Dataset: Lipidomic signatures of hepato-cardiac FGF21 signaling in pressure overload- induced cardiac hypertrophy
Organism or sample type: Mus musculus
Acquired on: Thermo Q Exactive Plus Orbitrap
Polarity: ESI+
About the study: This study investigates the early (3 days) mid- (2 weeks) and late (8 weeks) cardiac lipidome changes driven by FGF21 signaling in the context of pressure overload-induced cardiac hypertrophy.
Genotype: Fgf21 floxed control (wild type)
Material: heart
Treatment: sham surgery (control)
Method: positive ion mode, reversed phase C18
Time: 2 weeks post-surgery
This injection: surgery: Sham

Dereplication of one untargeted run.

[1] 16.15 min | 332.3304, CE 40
58.066 220 C3H8N+
91.055 583 C7H7+
117.070 46 C9H9+
119.086 822 C9H11+
212.237 72 C14H30N+
240.268 124 C16H34N+
332.330 999 C23H42N+ (precursor)
Result: Tentative composition C23H42N+. Confidence 0.79.
Ranked candidates for C23H42N [M]+: dodecyl-[(4-ethylphenyl)methyl]-dimethylazanium, CCCCCCCCCCCC[N+](C)(C)Cc1ccc(CC)cc1 0.27; Benzyl-dimethyl-tetradecylammonium, CCCCCCCCCCCCCC[N+](C)(C)Cc1ccccc1 0.08; dodecyl-dimethyl-(1-phenylpropan-2-yl)azanium, CCCCCCCCCCCC[N+](C)(C)C(C)Cc1ccccc1 0.06; something else 0.59

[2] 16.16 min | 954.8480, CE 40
67.055 999 C5H7+
68.058 188
69.071 309 C5H9+
79.055 446 C6H7+
81.070 933 C6H9+
82.074 212
83.086 236 C6H11+
91.055 325 C7H7+
93.070 409 C7H9+
95.086 735 C7H11+
96.089 180
107.086 206 C8H11+
109.101 238 C8H13+
121.101 192 C9H13+
601.512 188 C38H67NO4+•
626.521 183
627.527 221 C40H69NO4+•
630.553 267
631.557 290 C40H73NO4+•
655.560 352
656.569 455
657.572 705 C42H75NO4+•
Result: Ion formula C61H112NO6+; adduct and structure open. Likely class: Glycerolipids. Confidence 0.92.

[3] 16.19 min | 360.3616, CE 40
58.066 233 C3H8N+
88.113 22
91.055 562 C7H7+
117.070 42 C9H9+
119.086 737 C9H11+
240.268 63 C16H34N+
268.299 125 C18H38N+
360.362 999 C25H46N+ (precursor)
Result: Ion C25H46N+, likely [M]+ of C25H46N; structure open. Likely class: Benzene and substituted derivatives. Confidence 0.97.
Ranked candidates for C25H46N [M]+: (4-ethylphenyl)methyl-dimethyl-tetradecylazanium, CCCCCCCCCCCCCC[N+](C)(C)Cc1ccc(CC)cc1 0.49; Cetalkonium, CCCCCCCCCCCCCCCC[N+](C)(C)Cc1ccccc1 0.13; something else 0.38

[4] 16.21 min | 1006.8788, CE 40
74.097 999
79.055 34
81.070 68 C6H9+
83.086 26
88.112 40
91.055 50 C7H7+
93.070 35
95.086 55 C7H11+
100.112 25
102.128 31
658.583 25
659.590 51
660.593 74 C42H78NO4+
661.594 35
709.600 22
Result: Ion formula C65H116NO6+; adduct and structure open. Likely class: Glycerolipids. Confidence 0.98.

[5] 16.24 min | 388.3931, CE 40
58.066 317 C3H8N+
59.061 18
60.082 63 C3H10N+
74.097 31
88.113 312 C5H14N+
89.060 45
91.055 803 C7H7+
102.128 80 C6H16N+
117.070 28
119.086 311 C9H11+
133.085 26
268.299 17
296.330 196 C20H42N+
371.227 31
388.393 999 C27H50N+ (precursor)
Result: Ion formula C27H50N+; adduct and structure open. Confidence 1.00.

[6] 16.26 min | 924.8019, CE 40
67.055 466 C5H7+
69.070 102 C5H9+
71.086 215 C5H11+
79.055 259 C6H7+
81.070 465 C6H9+
83.086 171 C6H11+
85.101 139 C6H13+
91.055 311 C7H7+
93.070 232 C7H9+
95.086 422 C7H11+
97.102 130 C7H13+
105.070 121 C8H9+
109.101 189 C8H13+
117.070 190 C9H9+
119.086 143 C9H11+
121.101 107 C9H13+
131.085 155 C10H11+
145.101 102 C11H13+
579.534 999 C37H71O4+
623.502 244 C41H67O4+
627.531 176
651.536 245 C43H71O4+
Result: Level 3: TG 56:6 | C59H102O6 | [M+NH4]+.

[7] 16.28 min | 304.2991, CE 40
58.066 316 C3H8N+
60.082 26
91.055 903 C7H7+
119.086 55 C9H11+
212.237 209 C14H30N+
304.299 999 C21H38N+ (precursor)
Result: Benzododecinium, CCCCCCCCCCCC[N+](C)(C)Cc1ccccc1 or a close isomer (C21H38N, [M]+). Likely class: Benzene and substituted derivatives. Confidence 0.97.
Ranked candidates for C21H38N [M]+: Benzododecinium, CCCCCCCCCCCC[N+](C)(C)Cc1ccccc1 0.97; something else 0.03

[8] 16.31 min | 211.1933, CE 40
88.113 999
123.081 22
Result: Unassigned.
